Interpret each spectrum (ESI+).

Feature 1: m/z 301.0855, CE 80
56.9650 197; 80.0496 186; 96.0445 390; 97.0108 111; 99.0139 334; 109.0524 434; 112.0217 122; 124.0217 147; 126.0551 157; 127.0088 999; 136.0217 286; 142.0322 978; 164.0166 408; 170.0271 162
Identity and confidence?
The ion is C12H17N2O5S+. Another ion of the same compound would help confirm this.
Fragment ions: 80.0496 C5H6N+; 96.0445 C5H6NO+; 97.0108 C5H5S+; 109.0524 C6H7NO+•; 112.0217 C5H6NS+; 124.0217 C6H6NS+; 126.0551 C6H8NO2+; 127.0088 C5H5NOS+•; 136.0217 C7H6NS+; 142.0322 C6H8NOS+; 164.0166 C8H6NOS+; 170.0271 C7H8NO2S+

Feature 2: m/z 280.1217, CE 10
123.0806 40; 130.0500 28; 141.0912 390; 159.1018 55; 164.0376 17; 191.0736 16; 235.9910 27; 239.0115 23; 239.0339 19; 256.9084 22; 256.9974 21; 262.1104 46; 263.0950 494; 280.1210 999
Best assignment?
The ion is C11H22NO5S+. Likely class: Carboxylic acids and derivatives.
Fragment ions: 123.0806 C8H11O+; 130.0500 C5H8NO3+; 141.0912 C8H13O2+; 159.1018 C8H15O3+; 262.1104 C11H20NO4S+ (H2O lost); 263.0950 C11H19O5S+ (NH3 lost); 280.1210 C11H22NO5S+ precursor

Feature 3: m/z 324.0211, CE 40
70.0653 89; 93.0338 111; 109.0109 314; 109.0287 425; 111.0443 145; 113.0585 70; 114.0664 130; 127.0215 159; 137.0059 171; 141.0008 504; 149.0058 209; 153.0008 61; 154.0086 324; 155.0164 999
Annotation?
The ion is C10H14NO7S2+.
Fragment ions: 70.0653 C4H8N+; 93.0338 C6H5O+; 109.0109 C6H5S+; 109.0287 C6H5O2+; 111.0443 C6H7O2+; 127.0215 C6H7OS+; 137.0059 C7H5OS+; 141.0008 C6H5O2S+; 149.0058 C8H5OS+; 153.0008 C7H5O2S+; 154.0086 C7H6O2S+•; 155.0164 C7H7O2S+

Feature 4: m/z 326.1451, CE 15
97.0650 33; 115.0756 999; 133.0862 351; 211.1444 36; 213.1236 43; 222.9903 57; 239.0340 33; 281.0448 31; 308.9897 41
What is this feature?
Ion C12H24NO9+, likely [M+NH4]+ of C12H20O9; structure open.
Fragment ions: 115.0756 C6H11O2+; 133.0862 C6H13O3+

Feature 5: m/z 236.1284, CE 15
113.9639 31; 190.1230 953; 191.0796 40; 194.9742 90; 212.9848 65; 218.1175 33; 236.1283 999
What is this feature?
Ion C13H18NO3+, likely [M+H]+ of C13H17NO3; structure open.
Fragment ions: 190.1230 C12H16NO+ (CH2O2 lost); 236.1283 C13H18NO3+ precursor

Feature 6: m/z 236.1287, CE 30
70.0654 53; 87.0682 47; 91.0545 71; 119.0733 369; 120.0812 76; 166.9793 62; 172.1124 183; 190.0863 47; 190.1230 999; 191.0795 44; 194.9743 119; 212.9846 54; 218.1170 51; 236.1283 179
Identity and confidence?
Ion C13H18NO3+, likely [M+H]+ of C13H17NO3; structure open. Likely class: Carboxylic acids and derivatives.
Fragment ions: 70.0654 C4H8N+; 91.0545 C7H7+; 119.0733 C8H9N+•; 120.0812 C8H10N+; 172.1124 C12H14N+ (CH2O2 + H2O lost); 190.0863 C11H12NO2+ (C2H6O lost); 190.1230 C12H16NO+ (CH2O2 lost); 218.1170 C13H16NO2+ (H2O lost); 236.1283 C13H18NO3+ precursor
Chance of each structure for C13H17NO3 [M+H]+: CC(=O)C(C)NC(Cc1ccccc1)C(=O)O (in silico), p=19%; other, p=81%

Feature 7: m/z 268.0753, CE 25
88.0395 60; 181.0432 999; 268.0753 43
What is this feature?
Ion C11H14N3O3S+, likely [M+H]+ of C11H13N3O3S; structure open.
Fragment ions: 88.0395 C3H6NO2+; 181.0432 C8H9N2OS+ (C3H5NO2 lost); 268.0753 C11H14N3O3S+ precursor
Chance of each structure for C11H13N3O3S [M+H]+: COc1ccc2nc(SCC(N)C(=O)O)[nH]c2c1, p=22%; Cc1sc2ncn(CC(N)C(=O)O)c(=O)c2c1C, p=17%; other, p=61%

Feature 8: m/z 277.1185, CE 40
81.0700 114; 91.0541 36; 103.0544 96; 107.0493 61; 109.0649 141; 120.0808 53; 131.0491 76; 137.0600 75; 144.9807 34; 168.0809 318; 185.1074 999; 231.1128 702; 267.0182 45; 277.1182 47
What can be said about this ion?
Ion C14H17N2O4+, likely [M+H]+ of C14H16N2O4; structure open.
Fragment ions: 81.0700 C6H9+; 103.0544 C8H7+; 107.0493 C7H7O+; 109.0649 C7H9O+; 120.0808 C8H10N+; 131.0491 C9H7O+; 137.0600 C8H9O2+; 168.0809 C12H10N+; 185.1074 C12H13N2+ (C2H4O4 lost); 231.1128 C13H15N2O2+ (CH2O2 lost); 277.1182 C14H17N2O4+ precursor
Chance of each structure for C14H16N2O4 [M+H]+: N#CCCC(NC(Cc1ccccc1)C(=O)O)C(=O)O (in silico), p=16%; other, p=84%

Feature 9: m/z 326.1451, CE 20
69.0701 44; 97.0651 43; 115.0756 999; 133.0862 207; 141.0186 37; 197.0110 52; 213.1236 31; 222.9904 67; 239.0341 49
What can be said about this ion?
Ion C12H24NO9+, likely [M+NH4]+ of C12H20O9; structure open.
Fragment ions: 69.0701 C5H9+; 97.0651 C6H9O+; 115.0756 C6H11O2+; 133.0862 C6H13O3+

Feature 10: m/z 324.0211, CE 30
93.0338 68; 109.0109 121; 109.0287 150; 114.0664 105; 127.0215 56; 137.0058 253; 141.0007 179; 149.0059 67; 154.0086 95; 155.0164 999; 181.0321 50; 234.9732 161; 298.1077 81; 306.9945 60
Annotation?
The ion is C10H14NO7S2+.
Fragment ions: 93.0338 C6H5O+; 109.0109 C6H5S+; 109.0287 C6H5O2+; 127.0215 C6H7OS+; 137.0058 C7H5OS+; 141.0007 C6H5O2S+; 149.0059 C8H5OS+; 155.0164 C7H7O2S+; 181.0321 C9H9O2S+; 234.9732 C7H7O5S2+ (C3H7NO2 lost); 306.9945 C10H11O7S2+ (NH3 lost)

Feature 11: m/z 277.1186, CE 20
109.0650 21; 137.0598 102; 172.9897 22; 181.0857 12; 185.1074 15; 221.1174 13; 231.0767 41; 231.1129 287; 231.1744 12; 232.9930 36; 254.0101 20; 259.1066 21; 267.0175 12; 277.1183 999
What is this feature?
Ion C14H17N2O4+, likely [M+H]+ of C14H16N2O4; structure open.
Fragment ions: 109.0650 C7H9O+; 137.0598 C8H9O2+; 181.0857 C10H13O3+ (C4H4N2O lost); 185.1074 C12H13N2+ (C2H4O4 lost); 221.1174 C13H17O3+ (CN2O lost); 231.0767 C12H11N2O3+ (C2H6O lost); 231.1129 C13H15N2O2+ (CH2O2 lost); 277.1183 C14H17N2O4+ precursor

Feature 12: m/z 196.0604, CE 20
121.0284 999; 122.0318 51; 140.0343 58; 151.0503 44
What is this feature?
The ion is C9H10NO4+.
Fragment ions: 121.0284 C7H5O2+ (C2H5NO2 lost); 140.0343 C6H6NO3+ (C3H4O lost)

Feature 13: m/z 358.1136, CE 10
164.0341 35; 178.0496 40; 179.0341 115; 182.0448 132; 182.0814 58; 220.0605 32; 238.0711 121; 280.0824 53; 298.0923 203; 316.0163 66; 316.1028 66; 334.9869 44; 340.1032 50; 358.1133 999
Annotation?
Tentative composition C15H20NO9+.
Fragment ions: 164.0341 C8H6NO3+; 178.0496 C9H8NO3+; 179.0341 C9H7O4+; 182.0448 C8H8NO4+; 182.0814 C9H12NO3+; 220.0605 C11H10NO4+; 238.0711 C11H12NO5+; 280.0824 C13H14NO6+ (C2H6O3 lost); 298.0923 C13H16NO7+ (C2H4O2 lost); 316.1028 C13H18NO8+ (C2H2O lost); 340.1032 C15H18NO8+ (H2O lost); 358.1133 C15H20NO9+ precursor

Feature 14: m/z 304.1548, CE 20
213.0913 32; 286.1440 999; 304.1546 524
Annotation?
Ion C17H22NO4+, likely [M+H]+ of C17H21NO4; structure open.
Fragment ions: 286.1440 C17H20NO3+ (H2O lost); 304.1546 C17H22NO4+ precursor
Chance of each structure for C17H21NO4 [M+H]+: Hydromorphinol, CN1CCC23c4c5ccc(O)c4OC2C(O)CCC3(O)C1C5, p=30%; nor-6-Oxycodol, COc1ccc2c3c1OC1C(O)CCC4(O)C(C2)NCCC314, p=17%; Oc1ccc2c3c1OC1C(O)CCC4(O)C(C2)NCCCC314, p=8%; COc1ccc2c(c1O)C13CCNC(C2)C1(O)C=CC(O)C3, p=6%; other, p=39%

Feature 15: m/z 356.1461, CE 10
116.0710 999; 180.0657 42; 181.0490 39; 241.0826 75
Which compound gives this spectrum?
The ion is C15H22N3O7+.
Fragment ions: 116.0710 C5H10NO2+; 180.0657 C9H10NO3+; 241.0826 C10H13N2O5+
Chance of each structure: Glu-Glu-Pro, NC(CCC(=O)O)C(=O)NC(CCC(=O)O)C(=O)N1CCCC1C(=O)O as [M+H-H2O]+, p=18%; O=C(O)CCC(NC(=O)C1CCC(=O)N1)C(=O)N1CCCC1C(=O)O as [M+H]+ (in silico), p=13%; other, p=69%

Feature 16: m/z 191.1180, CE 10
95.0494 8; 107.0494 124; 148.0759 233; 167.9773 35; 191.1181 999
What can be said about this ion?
The ion is C11H15N2O+.
Fragment ions: 107.0494 C7H7O+ (C4H8N2 lost); 148.0759 C9H10NO+ (C2H5N lost); 191.1181 C11H15N2O+ precursor

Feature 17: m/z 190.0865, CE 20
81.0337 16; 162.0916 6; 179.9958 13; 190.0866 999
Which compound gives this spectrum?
Ion C11H12NO2+, likely [M+H]+ of C11H11NO2; structure open.
Fragment ions: 81.0337 C5H5O+; 162.0916 C10H12NO+ (CO lost); 190.0866 C11H12NO2+ precursor

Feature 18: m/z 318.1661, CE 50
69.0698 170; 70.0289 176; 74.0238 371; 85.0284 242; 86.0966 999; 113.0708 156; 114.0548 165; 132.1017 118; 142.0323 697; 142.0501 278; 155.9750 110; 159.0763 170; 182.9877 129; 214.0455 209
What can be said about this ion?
Ion C13H24N3O6+, likely [M+H]+ of C13H23N3O6; structure open.
Fragment ions: 69.0698 C5H9+; 70.0289 C3H4NO+; 74.0238 C2H4NO2+; 85.0284 C4H5O2+; 86.0966 C5H12N+; 113.0708 C5H9N2O+; 114.0548 C5H8NO2+; 132.1017 C6H14NO2+; 142.0501 C6H8NO3+; 159.0763 C6H11N2O3+

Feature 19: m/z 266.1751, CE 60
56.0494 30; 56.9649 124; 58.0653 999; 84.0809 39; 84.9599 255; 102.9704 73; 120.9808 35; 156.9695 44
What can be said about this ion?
The ion is C15H24NO3+.
Fragment ions: 58.0653 C3H8N+

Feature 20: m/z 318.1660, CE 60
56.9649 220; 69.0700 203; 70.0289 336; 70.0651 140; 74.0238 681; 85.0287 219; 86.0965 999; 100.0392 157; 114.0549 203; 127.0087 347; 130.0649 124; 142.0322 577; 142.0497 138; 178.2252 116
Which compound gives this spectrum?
Ion C13H24N3O6+, likely [M+H]+ of C13H23N3O6; structure open.
Fragment ions: 69.0700 C5H9+; 70.0289 C3H4NO+; 70.0651 C4H8N+; 74.0238 C2H4NO2+; 85.0287 C4H5O2+; 86.0965 C5H12N+; 100.0392 C4H6NO2+; 114.0549 C5H8NO2+; 130.0649 C9H8N+; 142.0497 C6H8NO3+

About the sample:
Source given for the study: Homo sapiens
Dataset: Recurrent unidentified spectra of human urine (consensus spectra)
